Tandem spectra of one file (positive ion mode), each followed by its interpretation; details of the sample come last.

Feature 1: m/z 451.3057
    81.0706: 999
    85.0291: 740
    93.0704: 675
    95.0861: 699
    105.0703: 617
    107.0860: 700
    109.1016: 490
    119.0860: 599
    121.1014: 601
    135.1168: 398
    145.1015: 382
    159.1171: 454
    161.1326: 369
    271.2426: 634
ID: Best ion formula, uncertain: C26H43O6+. Estimated probability 0.80. CE 27.5.
Peak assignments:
  81.0706 C6H9+
  85.0291 C4H5O2+
  93.0704 C7H9+
  95.0861 C7H11+
  105.0703 C8H9+
  107.0860 C8H11+
  109.1016 C8H13+
  119.0860 C9H11+
  121.1014 C9H13+
  135.1168 C10H15+
  145.1015 C11H13+
  159.1171 C12H15+
  161.1326 C12H17+
  271.2426 C20H31+ (loss of C6H12O6)

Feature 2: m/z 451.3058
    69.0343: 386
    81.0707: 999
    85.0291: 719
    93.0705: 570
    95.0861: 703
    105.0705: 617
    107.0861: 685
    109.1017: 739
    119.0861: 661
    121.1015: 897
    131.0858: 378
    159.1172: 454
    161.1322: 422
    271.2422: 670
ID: Best ion formula, uncertain: C26H43O6+. Estimated probability 0.80. CE 27.5.
Peak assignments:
  69.0343 C4H5O+
  81.0707 C6H9+
  85.0291 C4H5O2+
  93.0705 C7H9+
  95.0861 C7H11+
  105.0705 C8H9+
  107.0861 C8H11+
  109.1017 C8H13+
  119.0861 C9H11+
  121.1015 C9H13+
  131.0858 C10H11+
  159.1172 C12H15+
  161.1322 C12H17+
  271.2422 C20H31+ (loss of C6H12O6)

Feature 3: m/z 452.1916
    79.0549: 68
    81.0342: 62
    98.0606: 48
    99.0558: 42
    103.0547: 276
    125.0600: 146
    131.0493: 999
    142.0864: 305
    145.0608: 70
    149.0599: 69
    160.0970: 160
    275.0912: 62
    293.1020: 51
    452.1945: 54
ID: Likely formula C22H29NO9 ([M+H]+, ion C22H30NO9+). Estimated probability 0.72. CE 27.5.
Peak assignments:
  79.0549 C6H7+
  81.0342 C5H5O+
  98.0606 C5H8NO+
  103.0547 C8H7+
  125.0600 C7H9O2+
  131.0493 C9H7O+
  142.0864 C7H12NO2+
  149.0599 C9H9O2+
  160.0970 C7H14NO3+
  275.0912 C15H15O5+ (loss of C7H15NO4)
  293.1020 C15H17O6+ (loss of C7H13NO3)
  452.1945 C22H30NO9+ precursor

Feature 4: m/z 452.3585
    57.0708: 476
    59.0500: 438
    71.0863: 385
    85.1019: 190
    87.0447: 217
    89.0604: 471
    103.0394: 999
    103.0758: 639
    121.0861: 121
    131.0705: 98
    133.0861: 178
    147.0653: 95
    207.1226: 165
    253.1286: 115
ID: Likely formula C23H46O7 ([M+NH4]+, ion C23H50NO7+). Class: Carboxylic acids and derivatives. Estimated probability 0.98. CE 27.5.
Chance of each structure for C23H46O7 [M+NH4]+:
  CCCCCCCCCCCCCOCCOCCOCCOCCOCC(=O)O, p=0.30
  CCCCCCCCCCCCCOC(=O)COCCOCCOCCOCCO, p=0.18
  something else, p=0.52
Peak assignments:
  57.0708 C4H9+
  59.0500 C3H7O+
  71.0863 C5H11+
  85.1019 C6H13+
  87.0447 C4H7O2+
  89.0604 C4H9O2+
  103.0394 C4H7O3+
  103.0758 C5H11O2+
  121.0861 C5H13O3+
  131.0705 C6H11O3+
  133.0861 C6H13O3+
  147.0653 C6H11O4+
  207.1226 C9H19O5+
  253.1286 C10H21O7+ (loss of C13H29N)

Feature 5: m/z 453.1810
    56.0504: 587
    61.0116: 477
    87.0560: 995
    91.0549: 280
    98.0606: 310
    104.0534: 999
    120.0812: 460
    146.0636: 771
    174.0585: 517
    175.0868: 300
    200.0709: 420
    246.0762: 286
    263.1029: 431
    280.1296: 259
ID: Likely formula C20H28N4O6S ([M+H]+, ion C20H29N4O6S+). Estimated probability 0.99. CE 27.5.
Chance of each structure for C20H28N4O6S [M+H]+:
  CSCCC(NC(C)=O)C(=O)NC(CC(N)=O)C(=O)NC(Cc1ccccc1)C(=O)O (in silico), p=0.23
  something else, p=0.77
Peak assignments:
  56.0504 C3H6N+
  61.0116 C2H5S+
  87.0560 C3H7N2O+
  91.0549 C7H7+
  98.0606 C5H8NO+
  104.0534 C4H10NS+
  120.0812 C8H10N+
  146.0636 C6H12NOS+
  174.0585 C7H12NO2S+
  175.0868 C10H11N2O+
  263.1029 C13H15N2O4+ (loss of C7H14N2O2S)
  280.1296 C13H18N3O4+ (loss of C7H11NO2S)

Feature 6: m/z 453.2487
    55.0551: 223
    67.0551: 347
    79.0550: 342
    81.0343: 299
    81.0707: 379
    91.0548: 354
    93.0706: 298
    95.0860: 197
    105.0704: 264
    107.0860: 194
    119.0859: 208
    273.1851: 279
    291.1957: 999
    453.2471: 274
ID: Ion formula C24H37O8+; adduct and structure open. Estimated probability 1.00. CE 27.5.
Peak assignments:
  55.0551 C4H7+
  67.0551 C5H7+
  79.0550 C6H7+
  81.0343 C5H5O+
  81.0707 C6H9+
  91.0548 C7H7+
  93.0706 C7H9+
  95.0860 C7H11+
  105.0704 C8H9+
  107.0860 C8H11+
  119.0859 C9H11+
  273.1851 C18H25O2+ (loss of C6H12O6)
  291.1957 C18H27O3+ (loss of C6H10O5)
  453.2471 C24H37O8+ precursor

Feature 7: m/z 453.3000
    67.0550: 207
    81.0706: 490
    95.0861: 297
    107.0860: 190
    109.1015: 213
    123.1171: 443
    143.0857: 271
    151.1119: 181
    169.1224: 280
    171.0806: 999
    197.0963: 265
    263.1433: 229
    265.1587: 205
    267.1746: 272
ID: Best ion formula, uncertain: C29H41O4+. Estimated probability 0.71. CE 27.5.
Peak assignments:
  67.0550 C5H7+
  81.0706 C6H9+
  95.0861 C7H11+
  107.0860 C8H11+
  109.1015 C8H13+
  123.1171 C9H15+
  143.0857 C11H11+
  151.1119 C10H15O+
  169.1224 C10H17O2+
  171.0806 C12H11O+
  197.0963 C14H13O+
  263.1433 C19H19O+ (loss of C10H22O3)
  265.1587 C19H21O+ (loss of C10H20O3)
  267.1746 C19H23O+ (loss of C10H18O3)

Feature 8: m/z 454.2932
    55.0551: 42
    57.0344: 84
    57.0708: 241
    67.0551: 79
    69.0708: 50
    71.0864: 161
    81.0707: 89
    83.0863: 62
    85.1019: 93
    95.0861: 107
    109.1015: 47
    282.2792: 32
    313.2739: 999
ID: Fragments are those of a lysophosphatidylethanolamine. Mass fits LPE 16:0, C21H44NO7P, as [M+H]+. CE 27.5.
Peak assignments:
  55.0551 C4H7+
  57.0344 C3H5O+
  57.0708 C4H9+
  67.0551 C5H7+
  69.0708 C5H9+
  71.0864 C5H11+
  81.0707 C6H9+
  83.0863 C6H11+
  85.1019 C6H13+
  95.0861 C7H11+
  109.1015 C8H13+
  313.2739 C19H37O3+ (loss of C2H8NO4P)

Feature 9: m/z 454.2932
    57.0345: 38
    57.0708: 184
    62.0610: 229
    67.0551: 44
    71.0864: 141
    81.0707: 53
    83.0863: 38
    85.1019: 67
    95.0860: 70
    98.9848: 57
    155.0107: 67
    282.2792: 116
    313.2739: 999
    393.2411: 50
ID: Level 3: LPE 16:0 | C21H44NO7P | [M+H]+. CE 27.5.
Peak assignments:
  57.0708 C4H9+
  62.0610 C2H8NO+
  67.0551 C5H7+
  71.0864 C5H11+
  81.0707 C6H9+
  85.1019 C6H13+
  95.0860 C7H11+
  98.9848 H4O4P+
  155.0107 C3H8O5P+
  282.2792 C18H36NO+ (loss of C3H9O6P)
  313.2739 C19H37O3+ (loss of C2H8NO4P)
  393.2411 C19H38O6P+ (loss of C2H7NO)

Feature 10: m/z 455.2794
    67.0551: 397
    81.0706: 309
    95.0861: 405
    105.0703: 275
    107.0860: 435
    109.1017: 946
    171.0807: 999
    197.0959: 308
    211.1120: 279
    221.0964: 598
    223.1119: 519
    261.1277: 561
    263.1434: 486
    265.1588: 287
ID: [M+H]+ of C28H38O5. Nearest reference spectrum withanolide B, C1(=O)C=CCC2(O)C3OC3C3C4CCC(C(C)C5CC(C)=C(C)C(=O)O5)C4(C)CCC3C12C; the fit is partial, so an isomer is as likely. CE 27.5.
Peak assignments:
  81.0706 C6H9+
  95.0861 C7H11+
  107.0860 C8H11+
  109.1017 C8H13+
  171.0807 C12H11O+
  197.0959 C14H13O+
  211.1120 C15H15O+
  221.0964 C16H13O+
  223.1119 C16H15O+
  263.1434 C19H19O+ (loss of C9H20O4)
  265.1588 C19H21O+ (loss of C9H18O4)

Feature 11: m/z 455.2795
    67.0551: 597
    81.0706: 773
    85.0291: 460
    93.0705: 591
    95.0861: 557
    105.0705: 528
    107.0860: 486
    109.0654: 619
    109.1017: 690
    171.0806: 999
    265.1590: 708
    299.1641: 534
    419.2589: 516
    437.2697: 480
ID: Ion formula C28H39O5+; adduct and structure open. Estimated probability 1.00. CE 27.5.
Peak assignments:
  67.0551 C5H7+
  81.0706 C6H9+
  85.0291 C4H5O2+
  93.0705 C7H9+
  95.0861 C7H11+
  105.0705 C8H9+
  107.0860 C8H11+
  109.0654 C7H9O+
  109.1017 C8H13+
  171.0806 C12H11O+
  265.1590 C19H21O+ (loss of C9H18O4)
  299.1641 C19H23O3+ (loss of C9H16O2)
  419.2589 C28H35O3+ (loss of 2 H2O)
  437.2697 C28H37O4+ (loss of H2O)

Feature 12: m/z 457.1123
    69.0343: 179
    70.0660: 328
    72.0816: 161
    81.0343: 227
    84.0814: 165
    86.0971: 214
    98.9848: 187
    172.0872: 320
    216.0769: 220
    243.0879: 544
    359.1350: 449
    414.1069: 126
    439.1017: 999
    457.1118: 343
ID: C17H21N4O9P, [M+H]+: flavin mononucleotide or an isomer (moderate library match). Cc1cc2nc3c(=O)[nH]c(=O)nc-3n(CC(O)C(O)C(O)COP(=O)(O)O)c2cc1C. CE 27.5.
Peak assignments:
  69.0343 C4H5O+
  70.0660 C4H8N+
  72.0816 C4H10N+
  81.0343 C5H5O+
  84.0814 C5H10N+
  98.9848 H4O4P+
  172.0872 C10H10N3+
  216.0769 C11H10N3O2+
  359.1350 C17H19N4O5+ (loss of H3PO4)
  414.1069 C16H21N3O8P+ (loss of HNCO)
  439.1017 C17H20N4O8P+ (loss of H2O)
  457.1118 C17H22N4O9P+ precursor

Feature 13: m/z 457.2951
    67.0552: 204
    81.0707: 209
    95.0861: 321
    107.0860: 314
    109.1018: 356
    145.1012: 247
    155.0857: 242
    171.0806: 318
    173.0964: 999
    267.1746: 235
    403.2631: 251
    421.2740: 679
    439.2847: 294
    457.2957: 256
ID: Ion formula C28H41O5+; adduct and structure open. Class: Steroids and steroid derivatives. Estimated probability 1.00. CE 27.5.
Peak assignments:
  67.0552 C5H7+
  81.0707 C6H9+
  95.0861 C7H11+
  107.0860 C8H11+
  109.1018 C8H13+
  145.1012 C11H13+
  155.0857 C12H11+
  171.0806 C12H11O+
  173.0964 C12H13O+
  267.1746 C19H23O+ (loss of C9H18O4)
  403.2631 C28H35O2+ (loss of 3 H2O)
  421.2740 C28H37O3+ (loss of 2 H2O)
  439.2847 C28H39O4+ (loss of H2O)
  457.2957 C28H41O5+ precursor

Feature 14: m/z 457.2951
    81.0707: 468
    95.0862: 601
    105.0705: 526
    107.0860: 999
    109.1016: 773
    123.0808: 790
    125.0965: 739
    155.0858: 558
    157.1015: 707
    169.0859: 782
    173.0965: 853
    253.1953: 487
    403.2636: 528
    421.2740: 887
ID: Ion formula C28H41O5+; adduct and structure open. Estimated probability 1.00. CE 27.5.
Peak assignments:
  81.0707 C6H9+
  95.0862 C7H11+
  105.0705 C8H9+
  107.0860 C8H11+
  109.1016 C8H13+
  123.0808 C8H11O+
  125.0965 C8H13O+
  155.0858 C12H11+
  157.1015 C12H13+
  169.0859 C9H13O3+
  173.0965 C12H13O+
  253.1953 C19H25+
  403.2636 C28H35O2+ (loss of 3 H2O)
  421.2740 C28H37O3+ (loss of 2 H2O)

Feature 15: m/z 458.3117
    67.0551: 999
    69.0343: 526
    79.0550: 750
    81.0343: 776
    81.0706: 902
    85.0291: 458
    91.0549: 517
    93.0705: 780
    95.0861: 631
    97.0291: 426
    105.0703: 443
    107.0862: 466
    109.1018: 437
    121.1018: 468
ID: Likely formula C24H40O7 ([M+NH4]+, ion C24H44NO7+). Estimated probability 0.96. CE 27.5.
Peak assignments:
  67.0551 C5H7+
  69.0343 C4H5O+
  79.0550 C6H7+
  81.0343 C5H5O+
  81.0706 C6H9+
  85.0291 C4H5O2+
  91.0549 C7H7+
  93.0705 C7H9+
  95.0861 C7H11+
  97.0291 C5H5O2+
  105.0703 C8H9+
  107.0862 C8H11+
  109.1018 C8H13+
  121.1018 C9H13+

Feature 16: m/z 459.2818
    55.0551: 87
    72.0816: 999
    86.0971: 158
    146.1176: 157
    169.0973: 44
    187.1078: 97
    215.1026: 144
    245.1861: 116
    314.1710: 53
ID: Likely formula C21H38N4O7 ([M+H]+, ion C21H39N4O7+). Class: Polypeptides. Estimated probability 0.99. CE 27.5.
Peak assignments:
  55.0551 C4H7+
  72.0816 C4H10N+
  86.0971 C5H12N+
  146.1176 C7H16NO2+
  169.0973 C8H13N2O2+
  187.1078 C8H15N2O3+
  215.1026 C9H15N2O4+
  245.1861 C12H25N2O3+
  314.1710 C14H24N3O5+ (loss of C7H15NO2)

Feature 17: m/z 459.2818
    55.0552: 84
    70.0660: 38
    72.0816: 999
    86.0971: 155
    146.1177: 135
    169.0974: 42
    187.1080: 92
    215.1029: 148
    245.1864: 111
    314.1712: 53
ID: Likely formula C21H38N4O7 ([M+H]+, ion C21H39N4O7+). Class: Polypeptides. Estimated probability 0.99. CE 27.5.
Peak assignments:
  55.0552 C4H7+
  72.0816 C4H10N+
  86.0971 C5H12N+
  146.1177 C7H16NO2+
  169.0974 C8H13N2O2+
  187.1080 C8H15N2O3+
  215.1029 C9H15N2O4+
  245.1864 C12H25N2O3+
  314.1712 C14H24N3O5+ (loss of C7H15NO2)

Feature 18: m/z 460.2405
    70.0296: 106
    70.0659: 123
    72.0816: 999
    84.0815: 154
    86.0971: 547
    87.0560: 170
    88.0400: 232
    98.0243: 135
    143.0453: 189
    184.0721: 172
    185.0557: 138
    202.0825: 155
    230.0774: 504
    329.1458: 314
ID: Likely formula C19H33N5O8 ([M+H]+, ion C19H34N5O8+). Estimated probability 0.96. CE 27.5.
Chance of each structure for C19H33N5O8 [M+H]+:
  CC(C)CC(NC(=O)C(NC(=O)C(CC(=O)O)NC(=O)C(N)CC(N)=O)C(C)C)C(=O)O (in silico), p=0.09
  CCC(C)C(NC(=O)C(NC(=O)C(CC(=O)O)NC(=O)C(N)CC(N)=O)C(C)C)C(=O)O (in silico), p=0.03
  something else, p=0.88
Peak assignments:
  70.0296 C3H4NO+
  70.0659 C4H8N+
  72.0816 C4H10N+
  84.0815 C5H10N+
  86.0971 C5H12N+
  87.0560 C3H7N2O+
  88.0400 C3H6NO2+
  98.0243 C4H4NO2+
  143.0453 C5H7N2O3+
  184.0721 C7H10N3O3+
  185.0557 C7H9N2O4+
  202.0825 C7H12N3O4+
  230.0774 C8H12N3O5+
  329.1458 C13H21N4O6+ (loss of C6H13NO2)

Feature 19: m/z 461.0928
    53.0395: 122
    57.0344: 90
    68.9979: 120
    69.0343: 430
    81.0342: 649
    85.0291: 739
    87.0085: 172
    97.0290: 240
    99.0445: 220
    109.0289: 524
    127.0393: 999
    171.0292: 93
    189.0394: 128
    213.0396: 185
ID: Best ion formula, uncertain: C18H21O14+. Estimated probability 0.75. CE 27.5.
Peak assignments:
  53.0395 C4H5+
  57.0344 C3H5O+
  68.9979 C3HO2+
  69.0343 C4H5O+
  81.0342 C5H5O+
  85.0291 C4H5O2+
  87.0085 C3H3O3+
  97.0290 C5H5O2+
  99.0445 C5H7O2+
  109.0289 C6H5O2+
  127.0393 C6H7O3+
  171.0292 C7H7O5+
  189.0394 C7H9O6+
  213.0396 C9H9O6+

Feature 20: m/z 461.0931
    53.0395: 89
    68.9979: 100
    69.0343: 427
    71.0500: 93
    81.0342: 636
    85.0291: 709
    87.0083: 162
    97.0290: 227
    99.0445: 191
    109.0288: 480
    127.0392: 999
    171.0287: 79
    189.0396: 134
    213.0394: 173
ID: Best ion formula, uncertain: C18H21O14+. Estimated probability 0.75. CE 27.5.
Peak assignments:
  53.0395 C4H5+
  68.9979 C3HO2+
  69.0343 C4H5O+
  71.0500 C4H7O+
  81.0342 C5H5O+
  85.0291 C4H5O2+
  87.0083 C3H3O3+
  97.0290 C5H5O2+
  99.0445 C5H7O2+
  109.0288 C6H5O2+
  127.0392 C6H7O3+
  171.0287 C7H7O5+
  189.0396 C7H9O6+
  213.0394 C9H9O6+

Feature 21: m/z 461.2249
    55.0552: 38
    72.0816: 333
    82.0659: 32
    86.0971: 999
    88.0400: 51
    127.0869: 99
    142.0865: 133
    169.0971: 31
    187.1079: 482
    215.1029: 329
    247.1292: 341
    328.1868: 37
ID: Likely formula C19H32N4O9 ([M+H]+, ion C19H33N4O9+). Class: Polypeptides. Estimated probability 0.97. CE 27.5.
Peak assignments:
  72.0816 C4H10N+
  86.0971 C5H12N+
  88.0400 C3H6NO2+
  127.0869 C6H11N2O+
  142.0865 C7H12NO2+
  187.1079 C8H15N2O3+
  215.1029 C9H15N2O4+
  247.1292 C10H19N2O5+

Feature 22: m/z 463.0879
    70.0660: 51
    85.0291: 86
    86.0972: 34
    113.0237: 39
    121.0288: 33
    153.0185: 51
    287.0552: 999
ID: C21H18O12, seen as [M+H]+. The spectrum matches Kaempferol 3-glucuronide, O=C(O)C1OC(Oc2c(-c3ccc(O)cc3)oc3cc(O)cc(O)c3c2=O)C(O)C(O)C1O (MSI level 2). Regioisomers cannot be ruled out by MS2. CE 27.5.
Peak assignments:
  85.0291 C4H5O2+
  113.0237 C5H5O3+
  121.0288 C7H5O2+
  153.0185 C7H5O4+
  287.0552 C15H11O6+ (loss of C6H8O6)

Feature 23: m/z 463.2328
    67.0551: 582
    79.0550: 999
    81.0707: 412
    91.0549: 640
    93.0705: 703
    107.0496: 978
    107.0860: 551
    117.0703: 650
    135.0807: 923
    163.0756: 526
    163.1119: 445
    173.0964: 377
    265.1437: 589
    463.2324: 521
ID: Best ion formula, uncertain: C25H35O8+. Estimated probability 0.84. CE 27.5.
Peak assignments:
  67.0551 C5H7+
  79.0550 C6H7+
  81.0707 C6H9+
  91.0549 C7H7+
  93.0705 C7H9+
  107.0496 C7H7O+
  107.0860 C8H11+
  117.0703 C9H9+
  135.0807 C9H11O+
  163.0756 C10H11O2+
  163.1119 C11H15O+
  173.0964 C12H13O+
  265.1437 C15H21O4+ (loss of C10H14O4)
  463.2324 C25H35O8+ precursor

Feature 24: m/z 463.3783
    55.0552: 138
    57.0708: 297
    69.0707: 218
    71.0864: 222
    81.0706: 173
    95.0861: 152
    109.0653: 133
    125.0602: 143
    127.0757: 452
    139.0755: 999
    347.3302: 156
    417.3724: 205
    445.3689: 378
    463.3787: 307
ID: Ion formula C29H51O4+; adduct and structure open. Estimated probability 0.98. CE 27.5.
Peak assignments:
  55.0552 C4H7+
  57.0708 C4H9+
  69.0707 C5H9+
  71.0864 C5H11+
  81.0706 C6H9+
  95.0861 C7H11+
  109.0653 C7H9O+
  125.0602 C7H9O2+
  127.0757 C7H11O2+
  139.0755 C8H11O2+
  445.3689 C29H49O3+ (loss of H2O)
  463.3787 C29H51O4+ precursor

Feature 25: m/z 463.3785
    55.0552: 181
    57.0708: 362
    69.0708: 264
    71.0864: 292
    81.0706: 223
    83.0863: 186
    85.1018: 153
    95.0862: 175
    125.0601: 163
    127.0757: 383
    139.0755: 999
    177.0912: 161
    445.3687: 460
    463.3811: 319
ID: Ion formula C29H51O4+; adduct and structure open. Estimated probability 0.98. CE 27.5.
Peak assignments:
  55.0552 C4H7+
  57.0708 C4H9+
  69.0708 C5H9+
  71.0864 C5H11+
  81.0706 C6H9+
  83.0863 C6H11+
  85.1018 C6H13+
  95.0862 C7H11+
  125.0601 C7H9O2+
  127.0757 C7H11O2+
  139.0755 C8H11O2+
  177.0912 C11H13O2+
  445.3687 C29H49O3+ (loss of H2O)
  463.3811 C29H51O4+ precursor

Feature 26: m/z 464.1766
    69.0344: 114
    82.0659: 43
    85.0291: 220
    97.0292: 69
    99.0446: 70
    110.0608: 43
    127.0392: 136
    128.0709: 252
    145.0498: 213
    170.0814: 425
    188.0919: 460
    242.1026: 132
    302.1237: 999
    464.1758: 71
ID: Best ion formula, uncertain: C19H30NO12+. Estimated probability 0.63. CE 27.5.
Peak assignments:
  69.0344 C4H5O+
  82.0659 C5H8N+
  85.0291 C4H5O2+
  97.0292 C5H5O2+
  99.0446 C5H7O2+
  110.0608 C6H8NO+
  127.0392 C6H7O3+
  128.0709 C6H10NO2+
  145.0498 C6H9O4+
  170.0814 C8H12NO3+
  188.0919 C8H14NO4+
  242.1026 C11H16NO5+
  302.1237 C13H20NO7+ (loss of C6H10O5)
  464.1758 C19H30NO12+ precursor

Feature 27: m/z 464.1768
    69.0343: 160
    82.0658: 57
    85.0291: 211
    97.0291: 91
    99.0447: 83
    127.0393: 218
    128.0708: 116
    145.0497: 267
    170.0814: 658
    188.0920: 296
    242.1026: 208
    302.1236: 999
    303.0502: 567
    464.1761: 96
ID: Best ion formula, uncertain: C19H30NO12+. Estimated probability 0.63. CE 27.5.
Peak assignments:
  69.0343 C4H5O+
  82.0658 C5H8N+
  85.0291 C4H5O2+
  97.0291 C5H5O2+
  99.0447 C5H7O2+
  127.0393 C6H7O3+
  128.0708 C6H10NO2+
  145.0497 C6H9O4+
  170.0814 C8H12NO3+
  188.0920 C8H14NO4+
  242.1026 C11H16NO5+
  302.1236 C13H20NO7+ (loss of C6H10O5)
  464.1761 C19H30NO12+ precursor

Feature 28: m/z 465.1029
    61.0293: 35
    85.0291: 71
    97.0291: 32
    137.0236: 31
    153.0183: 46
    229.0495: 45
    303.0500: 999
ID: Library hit: Hyperoside; C21H20O12; [M+H]+; c1(=O)c(OC2OC(CO)C(O)C(O)C2O)c(-c2ccc(O)c(O)c2)oc2cc(O)cc(O)c12. The spectrum does not separate it from Isoquercitroside (O=c1c(OC2OC(C(O)CO)C(O)C2O)c(-c2ccc(O)c(O)c2)oc2cc(O)cc(O)c12). (Phenylpropanoids and polyketides > Flavonoids). CE 27.5.
Peak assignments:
  61.0293 C2H5O2+
  85.0291 C4H5O2+
  97.0291 C5H5O2+
  137.0236 C7H5O3+
  153.0183 C7H5O4+
  229.0495 C13H9O4+
  303.0500 C15H11O7+ (loss of C6H10O5)

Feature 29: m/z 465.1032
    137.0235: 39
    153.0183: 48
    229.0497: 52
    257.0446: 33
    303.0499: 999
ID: Ion formula C21H21O12+; adduct and structure open. Estimated probability 1.00. CE 27.5.
Peak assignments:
  153.0183 C7H5O4+
  229.0497 C13H9O4+
  303.0499 C15H11O7+ (loss of C6H10O5)

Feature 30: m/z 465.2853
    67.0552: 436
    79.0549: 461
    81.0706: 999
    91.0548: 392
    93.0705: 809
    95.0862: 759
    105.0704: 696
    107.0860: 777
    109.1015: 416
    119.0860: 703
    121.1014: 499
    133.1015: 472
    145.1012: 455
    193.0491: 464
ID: Formula only (level 4): ion C26H41O7+; adduct uncertain. CE 27.5.
Peak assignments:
  67.0552 C5H7+
  79.0549 C6H7+
  81.0706 C6H9+
  91.0548 C7H7+
  93.0705 C7H9+
  95.0862 C7H11+
  105.0704 C8H9+
  107.0860 C8H11+
  109.1015 C8H13+
  119.0860 C9H11+
  121.1014 C9H13+
  133.1015 C10H13+
  145.1012 C11H13+

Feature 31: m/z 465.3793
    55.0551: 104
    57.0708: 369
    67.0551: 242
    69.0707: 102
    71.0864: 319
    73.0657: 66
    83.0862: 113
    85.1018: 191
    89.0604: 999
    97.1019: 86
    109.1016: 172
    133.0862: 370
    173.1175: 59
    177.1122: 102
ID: Likely formula C25H52O7 ([M+H]+, ion C25H53O7+). Estimated probability 0.95. CE 27.5.
Chance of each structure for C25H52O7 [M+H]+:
  CCCCCCCCCCCCCOCCOCCOCCOCCOCCOCCO, p=0.30
  CC(C)CCCCCCCCCCOCCOCCOCCOCCOCCOCCO, p=0.12
  something else, p=0.58
Peak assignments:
  55.0551 C4H7+
  57.0708 C4H9+
  67.0551 C5H7+
  69.0707 C5H9+
  71.0864 C5H11+
  73.0657 C4H9O+
  83.0862 C6H11+
  85.1018 C6H13+
  97.1019 C7H13+
  109.1016 C8H13+
  173.1175 C9H17O3+

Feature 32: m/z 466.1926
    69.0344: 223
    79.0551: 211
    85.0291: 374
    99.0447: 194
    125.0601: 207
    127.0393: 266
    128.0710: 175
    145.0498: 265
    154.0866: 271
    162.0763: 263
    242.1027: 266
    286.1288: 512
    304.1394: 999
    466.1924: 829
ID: Ion formula C19H32NO12+; adduct and structure open. Estimated probability 0.96. CE 27.5.
Peak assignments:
  69.0344 C4H5O+
  79.0551 C6H7+
  85.0291 C4H5O2+
  99.0447 C5H7O2+
  125.0601 C7H9O2+
  127.0393 C6H7O3+
  128.0710 C6H10NO2+
  145.0498 C6H9O4+
  154.0866 C8H12NO2+
  162.0763 C6H12NO4+
  242.1027 C11H16NO5+
  286.1288 C13H20NO6+ (loss of C6H12O6)
  304.1394 C13H22NO7+ (loss of C6H10O5)
  466.1924 C19H32NO12+ precursor

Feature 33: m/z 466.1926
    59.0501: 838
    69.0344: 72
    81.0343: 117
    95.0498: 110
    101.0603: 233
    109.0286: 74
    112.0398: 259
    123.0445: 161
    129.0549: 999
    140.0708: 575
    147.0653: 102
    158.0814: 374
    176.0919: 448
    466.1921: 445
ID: Ion formula C19H32NO12+; adduct and structure open. Estimated probability 0.90. CE 27.5.
Peak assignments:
  59.0501 C3H7O+
  69.0344 C4H5O+
  81.0343 C5H5O+
  95.0498 C6H7O+
  101.0603 C5H9O2+
  109.0286 C6H5O2+
  123.0445 C7H7O2+
  129.0549 C6H9O3+
  147.0653 C6H11O4+
  158.0814 C7H12NO3+
  176.0919 C7H14NO4+
  466.1921 C19H32NO12+ precursor

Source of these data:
Organism listed for the study: Lycium chinense
Instrument: Q Exactive
Data set: Reference metabolome of Lycium chinense, several tissues, redundant spectra removed
